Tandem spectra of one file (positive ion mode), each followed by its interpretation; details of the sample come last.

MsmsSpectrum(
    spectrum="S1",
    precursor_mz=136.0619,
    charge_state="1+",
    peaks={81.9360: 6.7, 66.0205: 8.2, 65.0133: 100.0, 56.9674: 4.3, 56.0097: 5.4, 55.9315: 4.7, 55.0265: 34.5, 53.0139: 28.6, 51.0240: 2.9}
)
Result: Ion formula C5H6N5+; adduct and structure open. RT 33 s.
Annotated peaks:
  53.0139 C2HN2+ loss of C3H5N3
  65.0133 C3HN2+ loss of C2H5N3

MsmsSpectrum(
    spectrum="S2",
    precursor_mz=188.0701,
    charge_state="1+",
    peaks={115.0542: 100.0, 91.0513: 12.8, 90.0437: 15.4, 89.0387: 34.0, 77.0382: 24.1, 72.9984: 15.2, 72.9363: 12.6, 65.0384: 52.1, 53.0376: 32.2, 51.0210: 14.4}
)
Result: Ion formula C11H10NO2+; adduct and structure open. RT 46 s.
Annotated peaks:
  53.0376 C4H5+
  65.0384 C5H5+
  77.0382 C6H5+
  89.0387 C7H5+ loss of C4H5NO2
  115.0542 C9H7+ loss of C2H3NO2

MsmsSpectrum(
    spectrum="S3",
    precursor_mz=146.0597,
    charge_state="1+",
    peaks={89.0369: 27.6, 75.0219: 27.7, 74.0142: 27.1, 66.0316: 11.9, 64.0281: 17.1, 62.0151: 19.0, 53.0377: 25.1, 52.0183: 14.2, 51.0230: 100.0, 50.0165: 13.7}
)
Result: Ion formula C9H8NO+; adduct and structure open. RT 48 s.
Annotated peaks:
  51.0230 C4H3+ loss of C5H5NO
  52.0183 C3H2N+ loss of C6H6O
  53.0377 C4H5+ loss of C5H3NO
  89.0369 C7H5+ loss of C2H3NO

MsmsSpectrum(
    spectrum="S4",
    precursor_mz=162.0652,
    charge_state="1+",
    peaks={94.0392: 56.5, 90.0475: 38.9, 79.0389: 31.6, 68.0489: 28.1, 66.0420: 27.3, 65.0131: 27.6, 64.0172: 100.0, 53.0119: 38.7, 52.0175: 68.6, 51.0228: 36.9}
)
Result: Tentative composition C8H8N3O+. RT 49 s.
Chance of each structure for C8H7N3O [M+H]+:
  5-ethenoxy-2H-benzotriazole, C=COc1ccc2n[nH]nc2c1: 10%
  4-(1,2,4-triazol-1-yl)phenol, Oc1ccc(-n2cncn2)cc1: 6%
  1-Acetyl-1H-benzotriazole, CC(=O)n1nnc2ccccc21: 4%
  none of these: 80%
Annotated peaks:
  51.0228 C4H3+
  52.0175 C3H2N+
  53.0119 C2HN2+
  64.0172 C4H2N+ loss of C4H6N2O
  65.0131 C3HN2+ loss of C5H7NO
  68.0489 C4H6N+ loss of C4H2N2O
  94.0392 C4H4N3+ loss of C4H4O

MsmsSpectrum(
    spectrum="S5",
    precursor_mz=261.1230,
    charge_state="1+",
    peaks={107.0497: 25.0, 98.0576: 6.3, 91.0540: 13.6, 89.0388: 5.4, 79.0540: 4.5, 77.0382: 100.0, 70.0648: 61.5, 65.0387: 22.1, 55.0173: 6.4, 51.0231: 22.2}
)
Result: [M+H]+ of C14H16N2O3: cyclo(tyrosyl-prolyl), O=C1NC(Cc2ccc(O)cc2)C(=O)N2CCCC12, or an isomer much like it. Class: Carboxylic acids and derivatives. RT 56 s.
Chance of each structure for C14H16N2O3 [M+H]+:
  cyclo(tyrosyl-prolyl), O=C1NC(Cc2ccc(O)cc2)C(=O)N2CCCC12: 90%
  none of these: 10%
Annotated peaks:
  51.0231 C4H3+
  55.0173 C3H3O+
  65.0387 C5H5+
  70.0648 C4H8N+
  77.0382 C6H5+
  79.0540 C6H7+
  89.0388 C7H5+
  91.0540 C7H7+
  107.0497 C7H7O+

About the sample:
Species: Antarctic bacteria
Acquired on: Agilent QTOF
Run details: medium: IMA
Title: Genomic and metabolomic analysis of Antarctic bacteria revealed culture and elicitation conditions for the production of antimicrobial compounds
